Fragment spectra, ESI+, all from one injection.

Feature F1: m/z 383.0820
383.082 (54, C13H19O13+ precursor), 355.087 (3), 339.092 (41, C12H19O11+ (CO2 lost)), 311.097 (2), 295.102 (100, C11H19O9+ (C2O4 lost)), 196.055 (4)
Which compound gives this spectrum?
Best formula C13H18O13 as [M+H]+; not identified further. RT = 3.4 min

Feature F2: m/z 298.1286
298.129 (20, C14H20NO6+ precursor), 280.117 (6, C14H18NO5+ (H2O lost)), 248.092 (4, C13H14NO4+ (CH6O2 lost)), 227.885 (2), 202.894 (2), 198.021 (5), 186.076 (73, C8H12NO4+), 168.065 (23, C8H10NO3+), 154.050 (25, C7H8NO3+), 153.864 (2), 142.086 (9, C7H12NO2+), 138.054 (2), 136.039 (3), 131.070 (15, C6H11O3+), 129.054 (6, C6H9O3+), 124.076 (12, C7H10NO+), 113.059 (27, C6H9O2+), 108.044 (40, C6H6NO+), 95.049 (16, C6H7O+), 85.064 (50, C5H9O+), 80.049 (2), 67.054 (100, C5H7+), 57.070 (5, C4H9+)
Best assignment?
C14H20NO6+; most likely C14H19NO6 as [M+H]+. No structure assigned. RT = 3.4 min

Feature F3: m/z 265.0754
265.075 (81, C11H13N4O2S+ precursor), 224.029 (8), 199.098 (10, C11H11N4+ (H2O2S lost)), 198.050 (9), 190.028 (74), 189.781 (6), 185.859 (7), 174.022 (7), 156.011 (100, C6H6NO2S+), 129.967 (6), 110.071 (87, C5H8N3+), 108.044 (62, C6H6NO+), 107.855 (6), 92.049 (57, C6H6N+), 79.004 (6)
What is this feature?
Level 2: sulfamerazine | C11H12N4O2S | [M+H]+ | Cc1ccnc(NS(=O)(=O)c2ccc(N)cc2)n1 Ambiguous: Sulfaperin (Cc1cnc(NS(=O)(=O)c2ccc(N)cc2)nc1) fits too. (Benzene and substituted derivatives). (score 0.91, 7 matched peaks). RT = 3.4 min

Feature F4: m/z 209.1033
209.103 (100, C9H13N4O2+ precursor), 167.081 (5, C8H11N2O2+ (CH2N2 lost)), 152.082 (67, C7H10N3O+ (C2H3NO lost)), 124.087 (18, C6H10N3+ (C3H3NO2 lost)), 107.085 (5), 84.959 (15), 83.060 (7, C4H7N2+), 70.045 (5), 53.049 (4)
Best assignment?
C9H13N4O2+; most likely C9H12N4O2 as [M+H]+. No structure assigned. RT = 3.5 min.
Candidates for C9H12N4O2 [M+H]+, with the chance of each: 8-methylcaffeine, Cc1nc2c(c(=O)n(C)c(=O)n2C)n1C: 0.45; other: 0.55

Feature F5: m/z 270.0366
270.037 (19, C10H12N3O2S2+ precursor), 225.967 (1), 176.979 (3), 156.011 (51, C6H6NO2S+), 141.160 (1), 120.055 (2), 115.032 (100, C4H7N2S+), 114.025 (5), 110.060 (3), 108.044 (29, C6H6NO+), 92.049 (23, C6H6N+), 66.061 (1), 65.038 (2)
Annotation?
C10H12N3O2S2+; most likely C10H11N3O2S2 as [M+H]+. No structure assigned. Class: Benzene and substituted derivatives. RT = 3.6 min.
Candidates for C10H11N3O2S2 [M+H]+, with the chance of each: Sulfasomizole, Cc1cc(NS(=O)(=O)c2ccc(N)cc2)sn1: 0.22; Sulfamethylthiazole, Cc1csc(NS(=O)(=O)c2ccc(N)cc2)n1: 0.09; 4-amino-N-(5-methyl-1,3-thiazol-2-yl)benzenesulfonamide, Cc1cnc(NS(=O)(=O)c2ccc(N)cc2)s1: 0.04; other: 0.65

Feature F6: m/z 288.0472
265.929 (1), 257.024 (12), 256.021 (1), 247.028 (2), 237.908 (2), 182.059 (17), 181.056 (4), 157.897 (1), 157.015 (100), 156.011 (93, C6H6NO2S+), 151.040 (1), 141.020 (2), 140.016 (3), 137.078 (1), 134.046 (17, C7H6N2O+•), 134.041 (3), 133.043 (26, C4H9N2OS+), 121.059 (2), 120.055 (3), 111.063 (6), 110.060 (6, C6H8NO+), 110.056 (1), 109.048 (40), 108.044 (40, C6H6NO+), 102.020 (23), 102.016 (4), 102.013 (4), 101.017 (62, C3H5N2S+), 93.053 (37), 92.049 (40, C6H6N+), 91.021 (2), 86.058 (1), 68.979 (1), 66.042 (1), 65.038 (1), 58.995 (1)
Identity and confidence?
C10H14N3O3S2+; most likely C10H13N3O3S2 as [M+H]+. No structure assigned. Class: Benzene and substituted derivatives. RT = 3.6 min

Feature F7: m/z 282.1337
146.081 (1), 137.060 (100, C8H9O2+), 134.096 (2), 129.054 (1), 128.070 (11, C6H10NO2+), 111.044 (2), 100.075 (3)
What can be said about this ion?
Ion formula C14H20NO5+; adduct and structure open. Class: Phenols. RT = 3.7 min

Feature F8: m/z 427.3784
381.754 (14), 338.803 (25), 269.211 (34, C16H29O3+), 253.880 (15), 147.065 (62, C6H11O4+), 144.819 (17), 129.054 (100, C6H9O3+), 111.044 (69, C6H7O2+), 101.059 (46, C5H9O2+), 99.911 (11), 85.101 (79, C6H13+), 71.085 (82, C5H11+)
Identity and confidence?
C26H51O4+; most likely C26H50O4 as [M+H]+. No structure assigned. Class: Fatty Acyls. RT = 3.7 min

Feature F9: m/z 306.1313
306.131 (100, C14H21NNaO5+ precursor), 288.121 (94, C14H19NNaO4+ (H2O lost)), 283.876 (11), 278.899 (3), 264.079 (3), 255.881 (28), 237.869 (4), 220.888 (4), 208.883 (3), 198.900 (3), 193.880 (5), 183.896 (5), 165.886 (10), 165.037 (3), 137.059 (53, C8H9O2+), 113.869 (6), 90.976 (4)
Annotation?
Ion formula C14H21NNaO5+; adduct and structure open. Another ion of the same compound would help confirm this. RT = 3.8 min

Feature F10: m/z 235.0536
235.053 (100, C11H11N2O2S+ precursor), 220.030 (24, C10H8N2O2S+•), 193.122 (4), 179.106 (3), 178.008 (3, C9H6O2S+•), 176.017 (4, C9H6NOS+ (C2H5NO lost)), 175.032 (4, C9H7N2S+ (C2H4O2 lost)), 161.047 (9, C9H7NO2+•), 151.981 (3), 149.005 (3, C8H5OS+ (C3H6N2O lost)), 119.085 (3, C9H11+), 60.912 (3)
Which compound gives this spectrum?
Tentative composition C11H11N2O2S+. RT = 4.0 min

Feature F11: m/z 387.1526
387.152 (71, C16H19N8O4+ precursor), 218.091 (4), 207.087 (100, C9H11N4O2+), 194.179 (4), 193.073 (4), 150.066 (4), 147.056 (3), 90.976 (4), 86.992 (3), 80.948 (4), 77.075 (3)
Which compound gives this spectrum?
C16H19N8O4+; most likely C16H18N8O4 as [M+H]+. No structure assigned. Class: Imidazopyrimidines. RT = 4.1 min.
Candidates for C16H18N8O4 [M+H]+, with the chance of each: Cn1c(=O)c2c(ncn2CCn2cnc3c2c(=O)n(C)c(=O)n3C)n(C)c1=O: 0.41; Cn1cnc2c1c(=O)n(CCn1c(=O)c3c(ncn3C)n(C)c1=O)c(=O)n2C: 0.05; CC(c1nc2c([nH]1)c(=O)n(C)c(=O)n2C)c1nc2c([nH]1)c(=O)n(C)c(=O)n2C: 0.03; other: 0.51

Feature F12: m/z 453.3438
453.343 (100, C24H45N4O4+ precursor), 435.332 (21, C24H43N4O3+ (H2O lost)), 417.321 (1, C24H41N4O2+ (2 H2O lost)), 340.798 (1), 339.803 (1), 336.228 (5, C18H30N3O3+), 335.243 (1), 326.280 (6, C18H36N3O2+), 299.045 (1), 298.043 (5), 276.706 (1), 250.803 (1), 228.159 (1, C12H22NO3+), 227.175 (1, C12H23N2O2+), 226.191 (5, C12H24N3O+), 213.891 (1), 210.148 (13, C12H20NO2+), 209.164 (13, C12H21N2O+), 198.033 (2), 182.154 (2, C11H20NO+), 156.011 (4), 150.066 (1, C7H8N3O+), 139.086 (1, C7H11N2O+), 134.071 (1, C7H8N3+), 128.070 (1), 124.970 (1), 108.044 (1), 100.112 (9, C6H14N+), 92.049 (1), 90.976 (1), 70.940 (1), 67.086 (1)
Annotation?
Ion formula C24H45N4O4+; adduct and structure open. Class: Lactams. RT = 4.1 min

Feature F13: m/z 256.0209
256.021 (19, C9H10N3O2S2+ precursor), 238.792 (1), 199.049 (1), 159.874 (1), 156.011 (100, C6H6NO2S+ (piece *S(=O)(=O)c1ccc(N)cc1)), 120.055 (2, C6H6N3+), 111.044 (1), 110.060 (6, C6H8NO+), 108.044 (46, C6H6NO+), 101.017 (9, C3H5N2S+), 92.049 (43, C6H6N+ (piece *c1ccc(N)cc1))
Best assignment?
[M+H]+ of Sulfathiazole (C9H9N3O2S2); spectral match. Nc1ccc(S(=O)(=O)Nc2nccs2)cc1 Isomers are not excluded. Belongs to Benzenoids > Benzene and substituted derivatives. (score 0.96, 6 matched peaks). RT = 4.3 min

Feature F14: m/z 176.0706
176.070 (37, C10H10NO2+ precursor), 152.971 (3), 152.938 (6), 148.075 (46, C9H10NO+ (CO lost)), 135.945 (6), 135.044 (5, C8H7O2+ (C2H3N lost)), 134.961 (7), 126.958 (4), 118.065 (100, C8H8N+ (C2H2O2 lost)), 114.971 (8), 93.901 (4), 91.054 (70, C7H7+ (C3H3NO2 lost)), 90.971 (20), 72.961 (5), 55.934 (20)
What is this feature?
Ion formula C10H10NO2+; adduct and structure open. RT = 4.4 min

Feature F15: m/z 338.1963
273.862 (3), 273.847 (13), 256.263 (9), 255.881 (7), 184.133 (8, C10H18NO2+), 137.060 (100, C8H9O2+), 102.130 (2), 101.903 (2)
Best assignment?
Ion formula C18H28NO5+; adduct and structure open. Class: Phenols. RT = 4.7 min

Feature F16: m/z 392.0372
392.037 (76, C16H14N3O5S2+ precursor), 328.075 (7, C16H14N3O3S+ (O2S lost)), 292.027 (56, C13H10NO5S+), 276.033 (1), 256.072 (3), 246.076 (5, C13H12NO4+), 244.060 (71, C13H10NO4+), 230.081 (3), 229.073 (18, C13H11NO3+•), 228.065 (100, C13H10NO3+), 227.058 (1), 216.066 (6, C12H10NO3+), 214.050 (9), 213.042 (6), 200.070 (8), 199.063 (15), 196.039 (2), 185.047 (5), 183.068 (1), 182.060 (5), 172.076 (5, C11H10NO+), 170.060 (1), 162.963 (1), 157.052 (8), 154.065 (2), 149.023 (2), 145.065 (1), 144.081 (1), 144.044 (2), 132.044 (1), 101.017 (16, C3H5N2S+), 100.009 (4)
What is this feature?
C16H14N3O5S2+; most likely C16H13N3O5S2 as [M+H]+. No structure assigned. Class: Benzene and substituted derivatives. RT = 4.7 min

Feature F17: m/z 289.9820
289.982 (49, C9H9ClN3O2S2+ precursor), 278.964 (6), 254.889 (23), 236.878 (48), 226.893 (52), 220.883 (6), 208.883 (71), 190.872 (11), 189.972 (100, C6H5ClNO2S+), 180.888 (10), 162.962 (6, C5H4ClO2S+), 161.169 (5), 142.005 (54, C6H5ClNO+), 129.014 (7), 126.010 (51, C6H5ClN+), 120.062 (6), 101.017 (18, C3H5N2S+), 94.984 (6), 62.975 (6)
Annotation?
C9H9ClN3O2S2+; most likely C9H8ClN3O2S2 as [M+H]+. No structure assigned. Class: Benzene and substituted derivatives. RT = 4.9 min.
Candidates for C9H8ClN3O2S2 [M+H]+, with the chance of each: 4-amino-3-chloro-N-(1,3-thiazol-2-yl)benzenesulfonamide, Nc1ccc(S(=O)(=O)Nc2nccs2)cc1Cl (in silico): 0.15; 4-amino-2-chloro-N-(1,3-thiazol-2-yl)benzenesulfonamide, Nc1ccc(S(=O)(=O)Nc2nccs2)c(Cl)c1: 0.07; other: 0.78

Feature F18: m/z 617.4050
617.404 (100, C36H57O8+ precursor), 599.393 (3, C36H55O7+ (H2O lost)), 496.916 (3), 455.352 (5, C30H47O3+), 437.340 (11, C30H45O2+), 419.332 (4), 342.999 (2), 330.949 (3), 321.890 (2), 237.236 (3), 191.179 (3, C14H23+), 189.163 (4, C14H21+), 187.148 (3, C14H19+), 182.776 (3), 175.148 (3, C13H19+), 159.117 (3, C12H15+), 149.132 (8, C11H17+), 135.116 (3, C10H15+), 95.085 (3, C7H11+), 78.010 (3)
Identity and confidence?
Ion formula C36H57O8+; adduct and structure open. RT = 4.9 min

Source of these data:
Mass spectrometer: Orbitrap Fusion Lumos
Run details: run type: pooled QC; method: positive mode, MS2, Orbitrap Fusion Lumos
Project: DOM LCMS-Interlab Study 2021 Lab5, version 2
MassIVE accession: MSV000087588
